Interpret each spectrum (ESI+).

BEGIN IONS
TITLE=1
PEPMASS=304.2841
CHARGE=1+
56.0497 47 C3H6N+
57.0701 39 C4H9+
58.0653 42 C3H8N+
69.0096 16
69.0583 20
69.0697 18 C5H9+
69.0986 19
71.0855 31 C5H11+
74.0599 77 C3H8NO+
85.1010 19 C6H13+
86.0598 21 C4H8NO+
88.0755 40 C4H10NO+
91.0540 29 C7H7+
111.1166 39 C8H15+ (C9H23NO3 lost)
118.0861 26 C5H12NO2+ (C12H26O lost)
122.0809 155 C4H12NO3+ (C13H26 lost)
212.2363 21 C14H30N+ (C3H8O3 lost)
256.2630 212 C16H34NO+ (CH4O2 lost)
257.2666 21
286.2733 17 C17H36NO2+ (H2O lost)
304.2833 999 precursor
END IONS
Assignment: Composition C17H38NO3+; not identified further. Likely class: Organonitrogen compounds. Confidence 0.98. CE 27.5.

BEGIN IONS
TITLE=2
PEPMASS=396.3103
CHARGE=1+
60.0809 171 C3H10N+
68.9148 117
69.0596 105
69.0726 99
85.0282 999 C4H5O2+
107.9666 117
396.3098 726 precursor
END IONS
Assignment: Composition C23H42NO4+; not identified further. Likely class: Fatty Acyls. Confidence 1.00. CE 27.5.

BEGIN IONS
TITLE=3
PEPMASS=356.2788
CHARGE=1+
69.0503 691
89.0594 560
227.1277 999 C12H19O4+ (C8H19N lost)
END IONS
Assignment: Composition C20H38NO4+; not identified further. Confidence 0.95. CE 27.5.
